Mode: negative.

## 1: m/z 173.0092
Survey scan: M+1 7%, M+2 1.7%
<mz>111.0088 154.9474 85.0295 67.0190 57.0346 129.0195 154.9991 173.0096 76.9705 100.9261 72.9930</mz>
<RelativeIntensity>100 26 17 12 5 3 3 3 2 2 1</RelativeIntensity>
Ion C6H5O6-, likely [M-H]- of C6H6O6; structure open. Likely class: Carboxylic acids and derivatives. Observed at 6.8 min. CE 40.
Assigned peaks: m/z 57.0346 C3H5O-; m/z 67.0190 C4H3O-; m/z 85.0295 C4H5O2- loss of C2O4; m/z 111.0088 C5H3O3- loss of CH2O3; m/z 173.0096 C6H5O6- precursor
Candidates, with the chance of each: Aconitic acid, O=C(O)C=C(CC(=O)O)C(=O)O as [M-H]- (30%); Citric acid, O=C(O)CC(O)(CC(=O)O)C(=O)O as [M-H-H2O]- (6%); 4-hydroxy-2,6-dioxooxane-4-carboxylic acid, O=C1CC(O)(C(=O)O)CC(=O)O1 as [M-H]- (in silico) (4%); 3,4-dihydroxyhexa-2,4-dienedioic acid, O=C(O)C=C(O)C(O)=CC(=O)O as [M-H]- (4%); 5-oxooxolane-2,3-dicarboxylic acid, O=C1CC(C(=O)O)C(C(=O)O)O1 as [M-H]- (4%); something else (52%)

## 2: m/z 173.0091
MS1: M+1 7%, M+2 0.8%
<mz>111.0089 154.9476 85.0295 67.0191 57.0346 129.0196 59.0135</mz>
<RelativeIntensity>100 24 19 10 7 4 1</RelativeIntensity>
Composition C6H5O6-; not identified further. Likely class: Carboxylic acids and derivatives. Observed at 6.7 min. CE 40.
Assigned peaks: m/z 57.0346 C3H5O-; m/z 67.0191 C4H3O-; m/z 85.0295 C4H5O2- loss of C2O4; m/z 111.0089 C5H3O3- loss of CH2O3

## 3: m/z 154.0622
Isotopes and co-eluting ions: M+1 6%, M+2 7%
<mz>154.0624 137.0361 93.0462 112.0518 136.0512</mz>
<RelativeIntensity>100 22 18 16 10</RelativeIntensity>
Composition C6H8N3O2-; not identified further. Likely class: Carboxylic acids and derivatives. Observed at 7.1 min. CE 30.
Assigned peaks: m/z 93.0462 C5H5N2- loss of CH3NO2; m/z 112.0518 C4H6N3O- loss of C2H2O; m/z 136.0512 C6H6N3O- loss of H2O; m/z 137.0361 C6H5N2O2- loss of NH3; m/z 154.0624 C6H8N3O2- precursor

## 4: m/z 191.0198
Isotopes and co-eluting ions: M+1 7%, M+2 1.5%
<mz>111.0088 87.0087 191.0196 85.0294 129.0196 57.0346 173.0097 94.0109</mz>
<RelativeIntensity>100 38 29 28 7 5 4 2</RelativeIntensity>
Putatively Citric acid (C6H8O7, [M-H]-): O=C(O)CC(O)(CC(=O)O)C(=O)O Stereochemistry is not determined. (Carboxylic acids and derivatives). Observed at 7.3 min. CE 30.
Assigned peaks: m/z 57.0346 C3H5O-; m/z 85.0294 C4H5O2-; m/z 87.0087 C3H3O3-; m/z 111.0088 C5H3O3- loss of CH4O4; m/z 129.0196 C5H5O4- loss of CH2O3; m/z 173.0097 C6H5O6- loss of H2O; m/z 191.0196 C6H7O7- precursor

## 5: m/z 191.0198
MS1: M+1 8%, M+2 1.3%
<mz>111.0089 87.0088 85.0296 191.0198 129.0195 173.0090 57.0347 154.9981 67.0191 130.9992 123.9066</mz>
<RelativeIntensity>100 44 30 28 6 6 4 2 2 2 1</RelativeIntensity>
Citric acid, C6H8O7, [M-H]-, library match (level 2). SMILES O=C(O)CC(O)(CC(=O)O)C(=O)O. Class: Carboxylic acids and derivatives. Observed at 7.0 min. CE 30.
Assigned peaks: m/z 57.0347 C3H5O-; m/z 67.0191 C4H3O-; m/z 85.0296 C4H5O2-; m/z 87.0088 C3H3O3-; m/z 111.0089 C5H3O3- loss of CH4O4; m/z 129.0195 C5H5O4- loss of CH2O3; m/z 130.9992 C4H3O5- from *C(O)(CC(=O)O)C(=O)O; m/z 173.0090 C6H5O6- loss of H2O; m/z 191.0198 C6H7O7- precursor

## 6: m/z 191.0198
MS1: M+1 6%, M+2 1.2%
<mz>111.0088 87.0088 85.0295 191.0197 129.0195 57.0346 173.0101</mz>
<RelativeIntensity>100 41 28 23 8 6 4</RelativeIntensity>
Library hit: Citric acid; C6H8O7; [M-H]-; O=C(O)CC(O)(CC(=O)O)C(=O)O. No standard was run, so an isomer is possible. Belongs to Organic acids and derivatives > Carboxylic acids and derivatives. Observed at 7.4 min. CE 30.
Assigned peaks: m/z 57.0346 C3H5O-; m/z 85.0295 C4H5O2-; m/z 87.0088 C3H3O3-; m/z 111.0088 C5H3O3- loss of CH4O4; m/z 129.0195 C5H5O4- loss of CH2O3; m/z 173.0101 C6H5O6- loss of H2O; m/z 191.0197 C6H7O7- precursor

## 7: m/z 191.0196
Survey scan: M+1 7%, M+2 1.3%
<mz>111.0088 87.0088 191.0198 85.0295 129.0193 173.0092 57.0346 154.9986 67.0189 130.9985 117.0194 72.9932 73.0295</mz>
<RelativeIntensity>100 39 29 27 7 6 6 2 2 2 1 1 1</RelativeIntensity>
Citric acid, C6H8O7, [M-H]-, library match (level 2). SMILES O=C(O)CC(O)(CC(=O)O)C(=O)O Regioisomers cannot be ruled out by MS2. Belongs to Organic acids and derivatives > Carboxylic acids and derivatives. Observed at 6.8 min. CE 30.
Assigned peaks: m/z 57.0346 C3H5O-; m/z 67.0189 C4H3O-; m/z 85.0295 C4H5O2-; m/z 87.0088 C3H3O3-; m/z 111.0088 C5H3O3- loss of CH4O4; m/z 129.0193 C5H5O4- loss of CH2O3; m/z 130.9985 C4H3O5- from *C(O)(CC(=O)O)C(=O)O; m/z 173.0092 C6H5O6- loss of H2O; m/z 191.0198 C6H7O7- precursor

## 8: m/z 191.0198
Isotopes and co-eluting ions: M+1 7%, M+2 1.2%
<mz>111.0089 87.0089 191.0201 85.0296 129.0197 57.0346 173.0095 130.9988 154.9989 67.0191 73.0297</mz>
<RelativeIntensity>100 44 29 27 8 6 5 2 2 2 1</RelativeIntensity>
[M-H]-, C6H8O7, O=C(O)CC(O)(CC(=O)O)C(=O)O, Citric acid [level 2]. Class: Organic acids and derivatives / Carboxylic acids and derivatives. Observed at 6.9 min. CE 30.
Assigned peaks: m/z 57.0346 C3H5O-; m/z 67.0191 C4H3O-; m/z 85.0296 C4H5O2-; m/z 87.0089 C3H3O3-; m/z 111.0089 C5H3O3- loss of CH4O4; m/z 129.0197 C5H5O4- loss of CH2O3; m/z 130.9988 C4H3O5- from *C(O)(CC(=O)O)C(=O)O; m/z 173.0095 C6H5O6- loss of H2O; m/z 191.0201 C6H7O7- precursor

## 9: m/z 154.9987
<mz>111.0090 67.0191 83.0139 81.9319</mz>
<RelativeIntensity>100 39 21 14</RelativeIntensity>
Ion C6H3O5-, likely [M-H]- of C6H4O5; structure open. Observed at 6.8 min. CE 40.
Assigned peaks: m/z 67.0191 C4H3O- loss of C2O4; m/z 83.0139 C4H3O2- loss of C2O3; m/z 111.0090 C5H3O3- loss of CO2
Candidates for C6H4O5 [M-H]-, with the chance of each: 2,5-Furandicarboxylic acid, O=C(O)c1ccc(C(=O)O)o1 (27%); 2-hydroxy-6-oxopyran-4-carboxylic acid, O=C(O)c1cc(O)oc(=O)c1 (21%); 2,6-dioxo-3H-pyran-3-carboxylic acid, O=C1C=CC(C(=O)O)C(=O)O1 (7%); 2-(2,5-dioxofuran-3-yl)acetic acid, O=C(O)CC1=CC(=O)OC1=O (7%); something else (38%)

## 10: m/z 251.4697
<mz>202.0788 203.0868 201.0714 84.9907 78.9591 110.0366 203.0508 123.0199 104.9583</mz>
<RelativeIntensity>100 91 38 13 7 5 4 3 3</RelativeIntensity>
No confident match or formula. Observed at 7.3 min. CE 40.

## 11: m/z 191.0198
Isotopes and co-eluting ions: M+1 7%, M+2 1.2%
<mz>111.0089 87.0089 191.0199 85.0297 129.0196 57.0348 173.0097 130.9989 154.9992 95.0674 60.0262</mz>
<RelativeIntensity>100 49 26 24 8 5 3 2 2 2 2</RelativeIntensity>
Putatively Citric acid (C6H8O7, [M-H]-): O=C(O)CC(O)(CC(=O)O)C(=O)O Isomers are not excluded. Class: Organic acids and derivatives > Carboxylic acids and derivatives. Observed at 7.2 min. CE 30.
Assigned peaks: m/z 57.0348 C3H5O-; m/z 85.0297 C4H5O2-; m/z 87.0089 C3H3O3-; m/z 111.0089 C5H3O3- loss of CH4O4; m/z 129.0196 C5H5O4- loss of CH2O3; m/z 130.9989 C4H3O5- from *C(O)(CC(=O)O)C(=O)O; m/z 173.0097 C6H5O6- loss of H2O; m/z 191.0199 C6H7O7- precursor

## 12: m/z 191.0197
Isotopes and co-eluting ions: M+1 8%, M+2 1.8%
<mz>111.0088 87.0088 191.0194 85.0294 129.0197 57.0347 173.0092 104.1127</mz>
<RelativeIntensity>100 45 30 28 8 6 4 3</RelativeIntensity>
C6H8O7, seen as [M-H]-. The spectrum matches Citric acid, C(=O)(O)CC(O)(CC(=O)O)C(=O)O (MSI level 2). Belongs to Carboxylic acids and derivatives. Observed at 7.5 min. CE 30.
Assigned peaks: m/z 57.0347 C3H5O-; m/z 85.0294 C4H5O2-; m/z 87.0088 C3H3O3-; m/z 111.0088 C5H3O3- loss of CH4O4; m/z 129.0197 C5H5O4- loss of CH2O3; m/z 173.0092 C6H5O6- loss of H2O; m/z 191.0194 C6H7O7- precursor

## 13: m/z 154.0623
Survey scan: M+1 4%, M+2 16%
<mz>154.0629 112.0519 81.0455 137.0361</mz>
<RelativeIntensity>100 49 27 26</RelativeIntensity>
Composition C6H8N3O2-; not identified further. Observed at 7.5 min. CE 30.
Assigned peaks: m/z 81.0455 C4H5N2- loss of C2H3NO2; m/z 112.0519 C4H6N3O- loss of C2H2O; m/z 137.0361 C6H5N2O2- loss of NH3; m/z 154.0629 C6H8N3O2- precursor

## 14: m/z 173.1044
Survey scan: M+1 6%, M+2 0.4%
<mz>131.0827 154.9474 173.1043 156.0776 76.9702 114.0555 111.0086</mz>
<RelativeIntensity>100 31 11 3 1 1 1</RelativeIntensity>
C6H14N4O2, seen as [M-H]-; assigned to Arginine, NC(N)=NCCCC(N)C(=O)O. Likely class: Carboxylic acids and derivatives. Observed at 7.2 min. CE 40.
Assigned peaks: m/z 131.0827 C5H11N2O2- loss of CH2N2; m/z 173.1043 C6H13N4O2- precursor
Candidates for C6H14N4O2 [M-H]-, with the chance of each: Arginine, NC(N)=NCCCC(N)C(=O)O (90%); something else (10%)

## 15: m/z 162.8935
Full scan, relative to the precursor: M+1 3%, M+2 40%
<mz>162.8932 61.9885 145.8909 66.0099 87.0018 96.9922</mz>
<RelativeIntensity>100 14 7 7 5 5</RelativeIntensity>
Not annotated. Observed at 7.4 min. CE 40.

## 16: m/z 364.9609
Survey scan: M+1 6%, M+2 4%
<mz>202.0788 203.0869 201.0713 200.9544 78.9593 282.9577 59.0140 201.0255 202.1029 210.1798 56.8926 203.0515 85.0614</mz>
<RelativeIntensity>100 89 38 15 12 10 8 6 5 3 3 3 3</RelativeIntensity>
No annotation. Observed at 7.1 min. CE 40.

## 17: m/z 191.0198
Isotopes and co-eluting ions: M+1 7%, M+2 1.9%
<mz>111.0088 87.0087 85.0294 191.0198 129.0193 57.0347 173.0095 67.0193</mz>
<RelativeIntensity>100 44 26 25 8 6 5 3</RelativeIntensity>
Level 2: Citric acid | C6H8O7 | [M-H]- | O=C(O)CC(O)(CC(=O)O)C(=O)O. Belongs to Carboxylic acids and derivatives. Observed at 7.1 min. CE 30.
Assigned peaks: m/z 57.0347 C3H5O-; m/z 85.0294 C4H5O2-; m/z 87.0087 C3H3O3-; m/z 111.0088 C5H3O3- loss of CH4O4; m/z 129.0193 C5H5O4- loss of CH2O3; m/z 173.0095 C6H5O6- loss of H2O; m/z 191.0198 C6H7O7- precursor

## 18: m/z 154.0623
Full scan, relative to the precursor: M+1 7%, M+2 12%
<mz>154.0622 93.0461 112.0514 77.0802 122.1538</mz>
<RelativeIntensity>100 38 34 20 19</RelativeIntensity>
Composition C6H8N3O2-; not identified further. Observed at 6.9 min. CE 30.
Assigned peaks: m/z 93.0461 C5H5N2- loss of CH3NO2; m/z 112.0514 C4H6N3O- loss of C2H2O; m/z 154.0622 C6H8N3O2- precursor

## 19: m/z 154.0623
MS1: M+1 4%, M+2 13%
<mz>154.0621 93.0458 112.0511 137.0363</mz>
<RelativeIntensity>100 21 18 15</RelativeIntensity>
Composition C6H8N3O2-; not identified further. Likely class: Carboxylic acids and derivatives. Observed at 7.2 min. CE 30.
Assigned peaks: m/z 93.0458 C5H5N2- loss of CH3NO2; m/z 112.0511 C4H6N3O- loss of C2H2O; m/z 137.0363 C6H5N2O2- loss of NH3; m/z 154.0621 C6H8N3O2- precursor

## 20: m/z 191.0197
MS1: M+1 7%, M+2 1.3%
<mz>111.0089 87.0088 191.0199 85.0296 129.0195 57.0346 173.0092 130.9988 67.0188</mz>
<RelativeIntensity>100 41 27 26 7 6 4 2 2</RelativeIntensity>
Citric acid, C6H8O7, [M-H]-, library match (level 2). SMILES O=C(O)CC(O)(CC(=O)O)C(=O)O Stereochemistry is not determined. Belongs to Organic acids and derivatives / Carboxylic acids and derivatives. Observed at 6.7 min. CE 30.
Assigned peaks: m/z 57.0346 C3H5O-; m/z 67.0188 C4H3O-; m/z 85.0296 C4H5O2-; m/z 87.0088 C3H3O3-; m/z 111.0089 C5H3O3- loss of CH4O4; m/z 129.0195 C5H5O4- loss of CH2O3; m/z 130.9988 C4H3O5- from *C(O)(CC(=O)O)C(=O)O; m/z 173.0092 C6H5O6- loss of H2O; m/z 191.0199 C6H7O7- precursor

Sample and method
Mass spectrometer: Thermo Orbitrap Exploris 120
Run type: pooled QC
Sample: chromatography: HILIC; Atlantis Premier BEH Z-HILIC Column (2.1 × 100 mm, 1.7 μm); material: Tumor cells
Title: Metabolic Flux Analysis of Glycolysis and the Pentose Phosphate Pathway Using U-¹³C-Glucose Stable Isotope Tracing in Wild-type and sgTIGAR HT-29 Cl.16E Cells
